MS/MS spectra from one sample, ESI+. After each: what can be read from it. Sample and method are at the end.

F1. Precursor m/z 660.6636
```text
mz[95.0854]=1
mz[109.1010]=1
mz[121.1009]=1
mz[252.2679]=13 C17H34N+
mz[264.2679]=100 C18H34N+
mz[278.2835]=1
mz[280.2991]=5 C19H38N+
mz[282.2785]=21 C18H36NO+
mz[292.2991]=39 C20H38N+
mz[310.3096]=8 C20H40NO+
mz[396.4188]=3
mz[642.6542]=3
mz[660.6622]=4 C44H86NO2+ precursor
```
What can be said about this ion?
Cer 44:1;O2, C44H87NO3, [M+H-H2O]+; ceramide by its class-specific fragments. Only the total of carbons and double bonds is known. RT 67.2 min.

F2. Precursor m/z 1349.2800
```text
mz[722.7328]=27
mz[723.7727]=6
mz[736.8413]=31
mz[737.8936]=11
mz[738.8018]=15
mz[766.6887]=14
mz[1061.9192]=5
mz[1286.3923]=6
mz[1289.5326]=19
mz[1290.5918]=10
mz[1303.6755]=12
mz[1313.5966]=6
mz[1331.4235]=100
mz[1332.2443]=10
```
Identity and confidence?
No confident match or formula. RT 73.7 min.

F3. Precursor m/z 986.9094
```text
mz[95.0855]=30 C7H11+
mz[97.1011]=20 C7H13+
mz[109.1010]=23 C8H13+
mz[121.1009]=17 C9H13+
mz[123.1166]=14 C9H15+
mz[135.1165]=18 C10H15+
mz[265.2520]=14 C18H33O+
mz[293.2833]=16 C20H37O+
mz[321.3143]=15 C22H41O+
mz[603.5331]=21 C39H71O4+
mz[631.5645]=86 C41H75O4+
mz[659.5958]=100 C43H79O4+
mz[687.6268]=92 C45H83O4+
mz[715.6574]=30 C47H87O4+
```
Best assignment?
[M+NH4]+ of TG 60:3, C63H116O6 (rule-based lipid annotation). Only the total of carbons and double bonds is known. RT 72.9 min.

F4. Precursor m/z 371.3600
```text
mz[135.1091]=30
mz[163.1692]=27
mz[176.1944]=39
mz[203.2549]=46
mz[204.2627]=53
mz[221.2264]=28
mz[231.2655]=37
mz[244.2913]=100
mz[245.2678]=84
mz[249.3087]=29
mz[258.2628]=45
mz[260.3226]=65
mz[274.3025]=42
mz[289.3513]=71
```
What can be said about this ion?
Unknown. RT 72.2 min.

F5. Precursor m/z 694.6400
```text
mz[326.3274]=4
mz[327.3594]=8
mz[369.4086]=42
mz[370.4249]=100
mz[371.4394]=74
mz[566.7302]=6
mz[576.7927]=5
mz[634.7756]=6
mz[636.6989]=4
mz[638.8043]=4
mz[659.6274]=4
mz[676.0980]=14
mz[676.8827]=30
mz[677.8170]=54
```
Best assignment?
Unassigned. RT 72.3 min.

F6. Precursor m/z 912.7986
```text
mz[95.0854]=69 C7H11+
mz[109.1009]=49 C8H13+
mz[119.0853]=30 C9H11+
mz[121.1008]=36 C9H13+
mz[123.1165]=38 C9H15+
mz[131.0852]=29 C10H11+
mz[133.1007]=28 C10H13+
mz[135.1163]=26 C10H15+
mz[184.0726]=51
mz[203.1785]=29 C15H23+
mz[565.5168]=100 C36H69O4+
mz[591.5327]=72 C38H71O4+
mz[625.5168]=57 C41H69O4+
mz[639.5326]=62 C42H71O4+
```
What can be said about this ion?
Level 3: TG 55:5 | C58H102O6 | [M+NH4]+. Sum composition; the individual chains are not resolved. RT 70.8 min.

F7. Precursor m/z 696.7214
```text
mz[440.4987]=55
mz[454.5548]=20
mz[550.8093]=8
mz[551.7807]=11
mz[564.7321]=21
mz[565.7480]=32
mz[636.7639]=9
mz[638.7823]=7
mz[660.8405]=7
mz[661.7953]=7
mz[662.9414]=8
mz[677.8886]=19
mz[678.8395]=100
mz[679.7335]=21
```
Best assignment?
Unassigned. RT 67.9 min.

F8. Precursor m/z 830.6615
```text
mz[95.0855]=2
mz[97.1011]=2
mz[109.1012]=1
mz[124.9995]=3
mz[184.0727]=100 C5H15NO4P+
mz[185.0762]=14
mz[186.0770]=4
mz[265.2518]=1
mz[689.6461]=1
mz[690.6450]=23 C41H89NO4P+
```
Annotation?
[M+H]+ of PC 39:1, C47H92NO8P (rule-based lipid annotation). Sum composition; the individual chains are not resolved. RT 66.9 min.

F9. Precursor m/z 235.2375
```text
mz[109.1008]=1
mz[118.1222]=100 C6H16NO+
mz[123.1166]=1
mz[132.1378]=2
mz[137.0955]=1
mz[175.1107]=1
mz[175.1485]=1
mz[179.1060]=5
mz[193.1209]=1
mz[217.1224]=1
mz[217.1940]=2
```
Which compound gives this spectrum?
Ion formula C12H31N2O2+; adduct and structure open. RT 80.3 min.

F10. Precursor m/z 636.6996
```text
mz[282.3146]=2 C19H40N+
mz[296.3303]=5 C20H42N+
mz[300.3252]=19 C19H42NO+
mz[324.3615]=1 C22H46N+
mz[328.3561]=2 C21H46NO+
mz[338.3770]=3 C23H48N+
mz[352.3924]=4 C24H50N+
mz[356.3875]=14 C23H50NO+
mz[618.6890]=3 C43H88N+
mz[636.6992]=100 C43H90NO+ precursor
```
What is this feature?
Tentative composition C43H90NO+. RT 70.7 min.

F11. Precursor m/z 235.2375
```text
mz[95.0853]=2
mz[109.1007]=2
mz[118.1223]=100 C6H16NO+
mz[119.0853]=1
mz[121.1008]=1
mz[123.1161]=1
mz[132.1380]=1
mz[165.1376]=2
mz[179.1058]=11
mz[189.1628]=2
mz[193.1207]=1
mz[217.1196]=1
mz[217.1559]=1
mz[217.1937]=3
```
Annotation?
Ion formula C12H31N2O2+; adduct and structure open. RT 81.4 min.

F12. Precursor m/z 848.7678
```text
mz[95.0853]=100 C7H11+
mz[97.1009]=40 C7H13+
mz[109.1009]=60 C8H13+
mz[111.1165]=21 C8H15+
mz[121.1007]=44 C9H13+
mz[123.1164]=41 C9H15+
mz[135.1162]=35 C10H15+
mz[149.1317]=19 C11H17+
mz[184.0725]=93
mz[313.2726]=19 C19H37O3+
mz[549.4845]=45 C35H65O4+
mz[551.4993]=20 C35H67O4+
mz[575.5002]=48 C37H67O4+
mz[577.5166]=40 C37H69O4+
```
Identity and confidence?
Lipid: TG 50:2 (C53H98O6, [M+NH4]+). Only the total of carbons and double bonds is known. RT 70.8 min.

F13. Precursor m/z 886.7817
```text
mz[95.0854]=84 C7H11+
mz[97.1010]=35 C7H13+
mz[109.1010]=60 C8H13+
mz[121.1009]=53 C9H13+
mz[123.1166]=40 C9H15+
mz[135.1164]=47 C10H15+
mz[184.0728]=50
mz[563.5014]=56 C36H67O4+
mz[575.5009]=30 C37H67O4+
mz[587.5013]=100 C38H67O4+
mz[589.5169]=94 C38H69O4+
mz[601.5166]=77 C39H69O4+
mz[613.5173]=39 C40H69O4+
mz[615.5322]=40 C40H71O4+
```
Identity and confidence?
triacylglycerol; TG 53:4; C56H100O6; [M+NH4]+. Only the total of carbons and double bonds is known. RT 70.4 min.

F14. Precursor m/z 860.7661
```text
mz[95.0854]=29 C7H11+
mz[97.1010]=16 C7H13+
mz[109.1009]=21 C8H13+
mz[121.1007]=22 C9H13+
mz[135.1164]=24 C10H15+
mz[184.0726]=16
mz[237.2203]=15 C16H29O+
mz[251.2360]=16 C17H31O+
mz[265.2517]=17 C18H33O+
mz[561.4858]=100 C36H65O4+
mz[563.5012]=26 C36H67O4+
mz[575.5007]=87 C37H67O4+
mz[587.5001]=16 C38H67O4+
mz[589.5167]=90 C38H69O4+
```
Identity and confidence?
[M+NH4]+ of TG 51:3, C54H98O6 (rule-based lipid annotation). Only the total of carbons and double bonds is known. RT 70.1 min.

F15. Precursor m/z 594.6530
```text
mz[272.2942]=82 C17H38NO+
mz[282.3149]=19 C19H40N+
mz[300.3253]=100 C19H42NO+
mz[310.3091]=6
mz[310.3464]=19 C21H44N+
mz[311.3129]=7
mz[338.3772]=13 C23H48N+
mz[340.3929]=7 C23H50N+
mz[352.3928]=13 C24H50N+
mz[356.3876]=15 C23H50NO+
mz[394.4396]=7 C27H56N+
mz[436.4863]=7 C30H62N+
mz[506.5645]=4
mz[594.6547]=55 C40H84NO+ precursor
```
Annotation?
Ion formula C40H84NO+; adduct and structure open. RT 73.1 min.

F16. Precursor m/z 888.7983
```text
mz[95.0853]=17 C7H11+
mz[97.1010]=9 C7H13+
mz[109.1009]=12 C8H13+
mz[121.1008]=12 C9H13+
mz[135.1163]=12 C10H15+
mz[149.1319]=7 C11H17+
mz[251.2360]=8 C17H31O+
mz[265.2516]=17 C18H33O+
mz[575.5007]=9 C37H67O4+
mz[589.5168]=100 C38H69O4+
mz[591.5319]=8 C38H71O4+
mz[601.5159]=6 C39H69O4+
mz[603.5322]=46 C39H71O4+
mz[617.5469]=9 C40H73O4+
```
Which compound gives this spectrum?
Level 3: TG 53:3 | C56H102O6 | [M+NH4]+. Sum composition; the individual chains are not resolved. RT 70.8 min.

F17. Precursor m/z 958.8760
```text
mz[95.0854]=31 C7H11+
mz[97.1010]=18 C7H13+
mz[109.1010]=22 C8H13+
mz[111.1166]=12 C8H15+
mz[121.1009]=19 C9H13+
mz[123.1166]=14 C9H15+
mz[135.1164]=19 C10H15+
mz[265.2518]=16 C18H33O+
mz[293.2832]=18 C20H37O+
mz[321.3142]=15 C22H41O+
mz[603.5328]=68 C39H71O4+
mz[631.5643]=99 C41H75O4+
mz[659.5957]=100 C43H79O4+
mz[687.6263]=48 C45H83O4+
```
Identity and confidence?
Lipid: TG 58:3 (C61H112O6, [M+NH4]+). Only the total of carbons and double bonds is known. RT 72.3 min.

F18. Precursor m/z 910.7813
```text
mz[95.0854]=67 C7H11+
mz[97.1010]=29 C7H13+
mz[109.1009]=49 C8H13+
mz[119.0852]=29 C9H11+
mz[121.1008]=51 C9H13+
mz[131.0852]=36 C10H11+
mz[135.1164]=44 C10H15+
mz[184.0727]=51
mz[563.5014]=100 C36H67O4+
mz[577.5169]=34 C37H69O4+
mz[589.5159]=38 C38H69O4+
mz[611.5018]=32 C40H67O4+
mz[625.5170]=52 C41H69O4+
mz[637.5159]=46 C42H69O4+
```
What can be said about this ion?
Lipid: TG 55:6 (C58H100O6, [M+NH4]+). RT 70.1 min.

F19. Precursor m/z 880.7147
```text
mz[95.0853]=5 C7H11+
mz[109.1008]=4 C8H13+
mz[121.1009]=3
mz[135.1158]=2
mz[149.1319]=2
mz[164.0071]=2
mz[184.0725]=100 C5H15NO4P+
mz[197.0792]=3
mz[526.4683]=3
mz[543.4774]=3
mz[544.4771]=5
mz[598.4924]=4
mz[599.5030]=5 C39H67O4+
mz[600.5051]=11 C35H71NO4P+
```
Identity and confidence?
ether phosphatidylcholine; PC O-44:4; C52H98NO7P; [M+H]+. Only the total of carbons and double bonds is known. RT 69.2 min.

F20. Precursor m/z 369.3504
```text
mz[95.0853]=5 C7H11+
mz[109.1009]=7 C8H13+
mz[123.1165]=4 C9H15+
mz[135.1164]=10 C10H15+
mz[147.1163]=14 C11H15+
mz[149.1319]=6 C11H17+
mz[161.1320]=14 C12H17+
mz[175.1475]=6 C13H19+
mz[189.1629]=5 C14H21+
mz[203.1786]=4 C15H23+
mz[215.1785]=5 C16H23+
mz[243.2099]=7 C18H27+
mz[259.2411]=6 C19H31+
mz[369.3505]=100 C27H45+ precursor
```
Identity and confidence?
Ion formula C27H45+; adduct and structure open. Class: Steroids and steroid derivatives. RT 72.0 min.

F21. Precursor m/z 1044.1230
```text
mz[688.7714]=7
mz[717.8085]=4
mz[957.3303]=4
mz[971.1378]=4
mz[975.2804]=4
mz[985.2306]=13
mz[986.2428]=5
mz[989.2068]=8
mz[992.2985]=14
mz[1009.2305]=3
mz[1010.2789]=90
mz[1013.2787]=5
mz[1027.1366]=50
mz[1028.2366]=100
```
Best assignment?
Unknown. RT 75.1 min.

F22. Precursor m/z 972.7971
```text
mz[91.0541]=55 C7H7+
mz[93.0697]=42 C7H9+
mz[95.0854]=61 C7H11+
mz[105.0696]=45 C8H9+
mz[109.1010]=42 C8H13+
mz[117.0696]=40 C9H9+
mz[119.0852]=50 C9H11+
mz[121.1008]=45 C9H13+
mz[131.0852]=60 C10H11+
mz[133.1008]=45 C10H13+
mz[145.1007]=40 C11H13+
mz[184.0727]=69
mz[201.1629]=36 C15H21+
mz[625.5172]=100 C41H69O4+
```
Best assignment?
Lipid: TG 60:10 (C63H102O6, [M+NH4]+). RT 69.6 min.

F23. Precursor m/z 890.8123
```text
mz[95.0855]=24 C7H11+
mz[97.1011]=14 C7H13+
mz[109.1010]=18 C8H13+
mz[135.1165]=12 C10H15+
mz[265.2520]=17 C18H33O+
mz[577.5178]=14 C37H69O4+
mz[578.5206]=27
mz[590.5208]=16
mz[591.5331]=47 C38H71O4+
mz[592.5367]=100
mz[603.5330]=13 C39H71O4+
mz[604.5361]=34
mz[606.5524]=18
mz[618.5525]=27
```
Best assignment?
[M+NH4]+ of TG 53:2, C56H104O6 (rule-based lipid annotation). RT 71.4 min.

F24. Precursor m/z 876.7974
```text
mz[95.0853]=20 C7H11+
mz[97.1009]=10 C7H13+
mz[109.1009]=14 C8H13+
mz[121.1007]=9 C9H13+
mz[123.1165]=10 C9H15+
mz[135.1164]=9 C10H15+
mz[239.2363]=8 C16H31O+
mz[265.2517]=14 C18H33O+
mz[313.2721]=5 C19H37O3+
mz[575.5008]=27 C37H67O4+
mz[577.5167]=100 C37H69O4+
mz[579.5314]=20 C37H71O4+
mz[603.5320]=60 C39H71O4+
mz[605.5475]=17 C39H73O4+
```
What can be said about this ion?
Lipid: TG 52:2 (C55H102O6, [M+NH4]+). RT 71.5 min.

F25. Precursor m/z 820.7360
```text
mz[95.0854]=28 C7H11+
mz[109.1010]=17 C8H13+
mz[121.1008]=19 C9H13+
mz[123.1165]=14 C9H15+
mz[135.1164]=14 C10H15+
mz[184.0727]=39
mz[313.2729]=22 C19H37O3+
mz[521.4550]=26 C33H61O4+
mz[523.4701]=24 C33H63O4+
mz[547.4703]=61 C35H63O4+
mz[549.4853]=100 C35H65O4+
mz[551.5013]=22 C35H67O4+
mz[575.5005]=28 C37H67O4+
mz[577.5155]=14 C37H69O4+
```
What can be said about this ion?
triacylglycerol; TG 48:2; C51H94O6; [M+NH4]+. RT 70.0 min.

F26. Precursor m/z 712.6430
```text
mz[95.0854]=19 C7H11+
mz[97.1011]=5 C7H13+
mz[109.1010]=19 C8H13+
mz[111.1166]=3
mz[123.1166]=7 C9H15+
mz[183.1737]=20 C12H23O+
mz[211.2048]=10 C14H27O+
mz[239.2362]=5 C16H31O+
mz[411.3454]=4
mz[439.3767]=49 C27H51O4+
mz[467.4082]=78 C29H55O4+
mz[495.4393]=100 C31H59O4+
mz[523.4702]=6 C33H63O4+
mz[581.6403]=5
```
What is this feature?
Level 3: TG 40:0 | C43H82O6 | [M+NH4]+. RT 67.4 min.

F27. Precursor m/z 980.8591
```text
mz[93.0697]=36 C7H9+
mz[95.0854]=100 C7H11+
mz[97.1010]=41 C7H13+
mz[107.0853]=33 C8H11+
mz[109.1009]=72 C8H13+
mz[121.1008]=66 C9H13+
mz[123.1165]=40 C9H15+
mz[131.0851]=43 C10H11+
mz[135.1164]=51 C10H15+
mz[265.2518]=35 C18H33O+
mz[577.5170]=80 C37H69O4+
mz[653.5486]=37 C43H73O4+
mz[681.5795]=95 C45H77O4+
mz[707.5935]=51 C47H79O4+
```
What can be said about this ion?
Lipid: TG 60:6 (C63H110O6, [M+NH4]+). Only the total of carbons and double bonds is known. RT 71.6 min.

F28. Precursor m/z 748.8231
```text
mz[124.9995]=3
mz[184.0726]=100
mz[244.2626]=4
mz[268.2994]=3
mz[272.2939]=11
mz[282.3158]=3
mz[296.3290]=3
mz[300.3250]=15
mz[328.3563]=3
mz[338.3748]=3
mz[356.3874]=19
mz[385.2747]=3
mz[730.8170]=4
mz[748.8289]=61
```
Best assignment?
No confident match or formula. RT 72.6 min.

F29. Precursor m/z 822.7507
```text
mz[95.0852]=25 C7H11+
mz[97.1010]=12 C7H13+
mz[109.1008]=20 C8H13+
mz[123.1164]=12 C9H15+
mz[184.0724]=22
mz[239.2359]=12 C16H31O+
mz[523.4691]=31 C33H63O4+
mz[524.4733]=55
mz[549.4847]=49 C35H65O4+
mz[550.4888]=100
mz[551.5008]=14 C35H67O4+
mz[552.5041]=31
mz[577.5164]=23 C37H69O4+
mz[578.5192]=61
```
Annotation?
[M+NH4]+ of TG 48:1, C51H96O6 (rule-based lipid annotation). Sum composition; the individual chains are not resolved. RT 70.3 min.

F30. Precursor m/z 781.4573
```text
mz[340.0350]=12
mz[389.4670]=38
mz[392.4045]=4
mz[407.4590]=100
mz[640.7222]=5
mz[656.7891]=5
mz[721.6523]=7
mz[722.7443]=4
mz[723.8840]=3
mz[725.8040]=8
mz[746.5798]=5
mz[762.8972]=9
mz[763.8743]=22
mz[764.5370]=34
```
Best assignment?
No confident match or formula. RT 67.0 min.

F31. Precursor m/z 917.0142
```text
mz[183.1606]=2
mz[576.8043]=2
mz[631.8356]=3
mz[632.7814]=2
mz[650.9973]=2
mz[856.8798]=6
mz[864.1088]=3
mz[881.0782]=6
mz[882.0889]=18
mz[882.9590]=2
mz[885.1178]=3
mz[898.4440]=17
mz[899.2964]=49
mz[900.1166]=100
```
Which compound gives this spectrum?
Unassigned. RT 74.5 min.

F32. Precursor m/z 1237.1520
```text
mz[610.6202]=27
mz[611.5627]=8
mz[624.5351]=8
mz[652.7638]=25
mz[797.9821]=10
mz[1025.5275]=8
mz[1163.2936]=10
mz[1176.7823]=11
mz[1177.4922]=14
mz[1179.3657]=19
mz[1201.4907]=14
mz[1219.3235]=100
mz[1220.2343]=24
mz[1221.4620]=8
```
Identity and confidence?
Not annotated. RT 72.2 min.

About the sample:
Organism: Homo sapiens
Acquired on: LTQ Orbitrap Velos
Time: 48 h
Material: primary lung fibroblasts
Treatment: mock infection (control)
Method: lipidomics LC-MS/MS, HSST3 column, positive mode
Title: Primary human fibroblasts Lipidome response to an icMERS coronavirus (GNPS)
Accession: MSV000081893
